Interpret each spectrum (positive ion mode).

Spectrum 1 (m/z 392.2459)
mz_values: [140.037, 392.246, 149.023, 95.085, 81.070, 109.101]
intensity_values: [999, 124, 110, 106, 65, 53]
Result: Best ion formula, uncertain: C19H38NO5S+. RT = 221 s.
Peak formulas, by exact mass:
392.246 = C19H38NO5S+ precursor
149.023 = C8H5O3+
140.037 = C3H10NO3S+
109.101 = C8H13+
95.085 = C7H11+
81.070 = C6H9+

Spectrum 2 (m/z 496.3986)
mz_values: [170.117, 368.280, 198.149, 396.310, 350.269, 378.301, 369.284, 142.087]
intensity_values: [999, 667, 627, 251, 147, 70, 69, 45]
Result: The ion is C29H54NO5+. RT = 267 s.
Peak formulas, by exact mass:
396.310 = C23H42NO4+
378.301 = C23H40NO3+
368.280 = C21H38NO4+
350.269 = C21H36NO3+
198.149 = C11H20NO2+
170.117 = C9H16NO2+
142.087 = C7H12NO2+

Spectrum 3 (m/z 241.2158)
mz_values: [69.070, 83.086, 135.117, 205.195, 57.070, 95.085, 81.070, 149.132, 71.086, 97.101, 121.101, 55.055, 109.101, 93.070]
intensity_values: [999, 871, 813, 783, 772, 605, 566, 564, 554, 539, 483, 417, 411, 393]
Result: Level 3: related to the [M+H-H2O]+ ion of 16-hydroxypalmitic acid, O=C(O)CCCCCCCCCCCCCCCO, with -CH2 (-14.0157 Da). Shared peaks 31, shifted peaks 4. That gives C15H29O2+. RT = 241 s.
Peak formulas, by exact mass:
205.195 = C15H25+ loss of 2 H2O
121.101 = C9H13+
109.101 = C8H13+
97.101 = C7H13+
95.085 = C7H11+
93.070 = C7H9+
83.086 = C6H11+
81.070 = C6H9+
71.086 = C5H11+
69.070 = C5H9+
57.070 = C4H9+
55.055 = C4H7+

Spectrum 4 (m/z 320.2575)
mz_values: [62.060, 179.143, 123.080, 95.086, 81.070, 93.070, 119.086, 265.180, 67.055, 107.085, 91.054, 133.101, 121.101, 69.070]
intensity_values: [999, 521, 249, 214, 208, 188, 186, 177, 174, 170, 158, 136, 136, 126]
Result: Fragments are those of a N-acylethanolamine. Mass fits NAE 18:4, C20H33NO2, as [M+H]+. RT = 260 s.
Peak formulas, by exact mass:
179.143 = C12H19O+
133.101 = C10H13+
123.080 = C8H11O+
121.101 = C9H13+
119.086 = C9H11+
107.085 = C8H11+
95.086 = C7H11+
93.070 = C7H9+
91.054 = C7H7+
81.070 = C6H9+
69.070 = C5H9+
67.055 = C5H7+
62.060 = C2H8NO+

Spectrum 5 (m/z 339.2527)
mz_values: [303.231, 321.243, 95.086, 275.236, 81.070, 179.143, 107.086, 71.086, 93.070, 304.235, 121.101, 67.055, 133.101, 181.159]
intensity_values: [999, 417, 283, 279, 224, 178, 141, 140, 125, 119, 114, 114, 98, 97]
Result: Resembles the [M+H-H2O]+ spectrum of FA 18:2;O3 (m/z 311.2217); the precursor differs by +C2H4. (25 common, 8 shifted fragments) That gives C20H35O4+. The scaffold is a hypothesis. RT = 229 s.
Peak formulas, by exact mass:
321.243 = C20H33O3+ loss of H2O
303.231 = C20H31O2+ loss of 2 H2O
179.143 = C12H19O+
133.101 = C10H13+
121.101 = C9H13+
107.086 = C8H11+
95.086 = C7H11+
93.070 = C7H9+
81.070 = C6H9+
67.055 = C5H7+

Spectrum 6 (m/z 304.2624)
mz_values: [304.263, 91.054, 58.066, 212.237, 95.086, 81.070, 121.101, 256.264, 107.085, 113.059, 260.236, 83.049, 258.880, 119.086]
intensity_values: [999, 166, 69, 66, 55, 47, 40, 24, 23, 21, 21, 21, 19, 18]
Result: The ion is C20H34NO+. RT = 227 s.
Peak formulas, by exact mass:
304.263 = C20H34NO+ precursor
260.236 = C18H30N+ loss of C2H4O
212.237 = C14H30N+ loss of C6H4O
121.101 = C9H13+
119.086 = C9H11+
107.085 = C8H11+
95.086 = C7H11+
91.054 = C7H7+
83.049 = C5H7O+
81.070 = C6H9+
58.066 = C3H8N+

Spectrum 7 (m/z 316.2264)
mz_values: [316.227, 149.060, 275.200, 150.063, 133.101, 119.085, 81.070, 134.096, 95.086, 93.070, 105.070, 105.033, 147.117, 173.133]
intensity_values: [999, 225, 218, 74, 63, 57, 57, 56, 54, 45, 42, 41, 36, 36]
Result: The ion is C20H30NO2+. RT = 242 s.
Peak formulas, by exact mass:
316.227 = C20H30NO2+ precursor
275.200 = C18H27O2+ loss of C2H3N
173.133 = C13H17+
149.060 = C9H9O2+
147.117 = C11H15+
134.096 = C9H12N+
133.101 = C10H13+
119.085 = C9H11+
105.070 = C8H9+
105.033 = C7H5O+
95.086 = C7H11+
93.070 = C7H9+
81.070 = C6H9+

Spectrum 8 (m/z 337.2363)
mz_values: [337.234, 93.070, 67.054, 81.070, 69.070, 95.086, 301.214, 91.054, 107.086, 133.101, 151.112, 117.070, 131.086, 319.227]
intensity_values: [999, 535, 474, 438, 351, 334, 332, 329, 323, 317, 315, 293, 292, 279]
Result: Unknown. RT = 251 s

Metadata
Source given for the study: environmental samples
Instrument: Q Exactive
Study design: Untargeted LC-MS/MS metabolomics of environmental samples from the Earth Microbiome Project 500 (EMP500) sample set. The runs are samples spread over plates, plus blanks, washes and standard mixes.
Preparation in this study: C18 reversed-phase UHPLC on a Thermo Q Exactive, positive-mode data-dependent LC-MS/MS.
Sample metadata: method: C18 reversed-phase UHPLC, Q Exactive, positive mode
Project: EMP 500 Metabolomics
